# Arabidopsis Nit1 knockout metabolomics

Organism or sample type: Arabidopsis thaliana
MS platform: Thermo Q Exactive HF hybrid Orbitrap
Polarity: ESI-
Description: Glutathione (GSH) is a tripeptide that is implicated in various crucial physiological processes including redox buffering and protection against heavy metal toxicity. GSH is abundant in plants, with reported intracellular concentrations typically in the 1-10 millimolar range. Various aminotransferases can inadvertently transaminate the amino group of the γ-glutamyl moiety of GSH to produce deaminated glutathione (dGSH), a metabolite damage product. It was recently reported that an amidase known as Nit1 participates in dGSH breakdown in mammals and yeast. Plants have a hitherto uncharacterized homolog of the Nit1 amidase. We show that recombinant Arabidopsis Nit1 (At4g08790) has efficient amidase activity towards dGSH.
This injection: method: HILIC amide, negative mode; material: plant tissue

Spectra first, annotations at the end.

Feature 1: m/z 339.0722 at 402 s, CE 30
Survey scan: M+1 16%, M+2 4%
MAJOR, above 50% of base peak: 223.061 [C11H11O5- (piece *OC(=O)C=Cc1cc(OC)c(O)c(OC)c1)] | MODERATE, 15-50%: 164.047 71.013 [C3H3O2-] | MINOR, below 15%: 149.023 [C8H5O3-] 115.003 [C4H3O4- (piece *C(CC(=O)O)C(=O)O)] 179.107 179.070 [C10H11O3- (piece *C=Cc1cc(OC)c(O)c(OC)c1)] 208.037 133.014 [C4H5O5- (piece *OC(CC(=O)O)C(=O)O)] 217.028 147.045 [C9H7O2-]
Feature 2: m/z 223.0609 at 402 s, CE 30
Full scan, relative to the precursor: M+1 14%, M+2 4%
MAJOR, above 50% of base peak: 164.047 149.023 [C8H5O3- (C3H6O2 lost)] 208.037 223.061 [C11H11O5- precursor] | MODERATE, 15-50%: 135.044 [C8H7O2- (C3H4O3 lost)] | MINOR, below 15%: 179.071 [C10H11O3- (CO2 lost)] 193.014 [C9H5O5- (C2H6 lost)] 147.044 151.039 179.035 152.011 163.039 [C9H7O3- coumarate] 176.836 169.050 [C8H9O4- (C3H2O lost)]
Feature 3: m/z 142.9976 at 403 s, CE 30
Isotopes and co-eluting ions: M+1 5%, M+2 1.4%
MAJOR, above 50% of base peak: 142.998 [C5H3O5- precursor] | MODERATE, 15-50%: 124.987 71.013 [C3H3O2- (C2O3 lost)] 112.987 [C4HO4- (CH2O lost)] | MINOR, below 15%: 53.002 [C3HO- (C2H2O4 lost)] 140.982 87.055 87.007 [C3H3O3- (C2O2 lost)] 74.101
Feature 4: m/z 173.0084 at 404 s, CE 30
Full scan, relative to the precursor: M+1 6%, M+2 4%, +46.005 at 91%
MAJOR, above 50% of base peak: 142.998 [C5H3O5- (CH2O lost)] 71.013 [C3H3O2-] 112.987 [C4HO4- (piece *C1OC(=O)C(=O)C1=O)] | MODERATE, 15-50%: 99.008 [C4H3O3- (C2H2O3 lost)] 124.987 173.008 [C6H5O6- precursor] | MINOR, below 15%: 59.013 [C2H3O2- acetate or sugar cross-ring ion] 154.947 73.028 [C3H5O2- (C3O4 lost)] 83.013 [C4H3O2- (C2H2O4 lost)] 115.003 [C4H3O4- (C2H2O2 lost)] 53.002 [C3HO-]
Feature 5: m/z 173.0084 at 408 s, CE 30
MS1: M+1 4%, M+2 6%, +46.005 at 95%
MAJOR, above 50% of base peak: 142.997 [C5H3O5- (CH2O lost)] 71.013 [C3H3O2-] 112.987 [C4HO4- (C2H4O2 lost)] 99.008 [C4H3O3- (C2H2O3 lost)] | MODERATE, 15-50%: 124.987 89.023 173.008 [C6H5O6- precursor] | MINOR, below 15%: 106.992
Feature 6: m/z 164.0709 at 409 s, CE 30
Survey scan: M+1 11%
MAJOR, above 50% of base peak: 147.044 [C9H7O2- (NH3 lost)] 164.071 [C9H10NO2- precursor] | MODERATE, 15-50%: 72.008 [C2H2NO2- (C7H8 lost)]
Feature 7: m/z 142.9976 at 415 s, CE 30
MAJOR, above 50% of base peak: 142.998 [C5H3O5- precursor] | MODERATE, 15-50%: 71.013 [C3H3O2- (C2O3 lost)] 124.987 | MINOR, below 15%: 112.988 [C4HO4- (CH2O lost)] 88.880
Feature 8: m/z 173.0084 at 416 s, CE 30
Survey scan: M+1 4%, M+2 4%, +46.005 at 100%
MAJOR, above 50% of base peak: 142.997 [C5H3O5- (CH2O lost)] 71.013 [C3H3O2-] 112.987 [C4HO4- (piece *C1OC(=O)C(=O)C1=O)] | MODERATE, 15-50%: 99.008 [C4H3O3- (C2H2O3 lost)] 173.009 [C6H5O6- precursor] | MINOR, below 15%: 83.013 [C4H3O2- (C2H2O4 lost)] 59.012 [C2H3O2- acetate or sugar cross-ring ion] 66.918 98.129 124.987 120.124 61.909
Feature 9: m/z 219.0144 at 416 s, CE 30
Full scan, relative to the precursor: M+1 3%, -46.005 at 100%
MAJOR, above 50% of base peak: 99.008 [C4H3O3-] 129.019 [C5H5O4- (C2H2O4 lost)] | MODERATE, 15-50%: 71.013 [C3H3O2-] 111.008 [C5H3O3-] 85.028 [C4H5O2-] 83.028 72.087
Feature 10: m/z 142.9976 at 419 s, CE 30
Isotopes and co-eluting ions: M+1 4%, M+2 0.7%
MAJOR, above 50% of base peak: 142.998 [C5H3O5- precursor] | MODERATE, 15-50%: 124.987 71.013 [C3H3O2- (C2O3 lost)] | MINOR, below 15%: 112.987 [C4HO4- (CH2O lost)] 140.982
Feature 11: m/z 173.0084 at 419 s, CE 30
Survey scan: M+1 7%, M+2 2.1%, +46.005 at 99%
MAJOR, above 50% of base peak: 142.998 [C5H3O5- (CH2O lost)] 71.013 [C3H3O2-] 112.987 [C4HO4- (piece *C1OC(=O)C(=O)C1=O)] | MODERATE, 15-50%: 99.007 [C4H3O3- (C2H2O3 lost)] 124.987 173.008 [C6H5O6- precursor] | MINOR, below 15%: 154.946 83.013 [C4H3O2- (C2H2O4 lost)] 73.028 [C3H5O2- (C3O4 lost)] 55.018 [C3H3O-] 115.003 [C4H3O4- (C2H2O2 lost)] 111.008 [C5H3O3- (CH2O3 lost)] 89.023 67.018 [C4H3O-]
Feature 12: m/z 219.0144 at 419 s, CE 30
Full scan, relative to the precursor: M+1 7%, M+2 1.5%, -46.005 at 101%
MAJOR, above 50% of base peak: 129.018 [C5H5O4- (C2H2O4 lost)] 99.007 [C4H3O3-] 111.007 [C5H3O3-] | MODERATE, 15-50%: 57.033 [C3H5O-] 71.012 [C3H3O2-] 173.007 [C6H5O6- (CH2O2 lost)] | MINOR, below 15%: 72.992 [C2HO3-] 83.013 [C4H3O2-] 195.200 85.028 [C4H5O2-] 136.138 51.941

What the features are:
1 (339.0722): Sinapoyl malate, C15H16O9, [M-H]-, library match (level 2). SMILES COc1cc(C=CC(=O)OC(CC(=O)O)C(=O)O)cc(OC)c1O
2 (223.0609): Neutral formula C11H12O5 ([M-H]-); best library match Sinapic acid, SMILES COc1cc(C=CC(=O)O)cc(OC)c1O. Compound class: Phenylpropanoids and polyketides / Cinnamic acids and derivatives. Possibly an in-source product of 1.
3 (142.9976): Ion formula C5H3O5-; adduct and structure open.
4 (173.0084): C6H6O6, seen as [M-H]-. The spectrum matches Dehydroascorbic acid, O=C1OC(C(O)CO)C(=O)C1=O (MSI level 2). Class: Lactones.
5 (173.0084): C6H6O6, [M-H]-: Dehydroascorbic acid or an isomer (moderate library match). O=C1OC(C(O)CO)C(=O)C1=O. (Organoheterocyclic compounds > Lactones)
6 (164.0709): C9H10NO2-; most likely C9H11NO2 as [M-H]-. No structure assigned.
7 (142.9976): Ion formula C5H3O5-; adduct and structure open.
8 (173.0084): [M-H]- of Dehydroascorbic acid (C6H6O6); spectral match. O=C1OC(C(O)CO)C(=O)C1=O. Belongs to Lactones. Possibly an in-source product of 12.
9 (219.0144): Ion formula C7H7O8-; adduct and structure open.
10 (142.9976): Ion formula C5H3O5-; adduct and structure open.
11 (173.0084): Dehydroascorbic acid, C6H6O6, [M-H]-, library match (level 2). SMILES O=C1OC(C(O)CO)C(=O)C1=O Possibly an in-source product of 12.
12 (219.0144): Ion formula C7H7O8-; adduct and structure open.
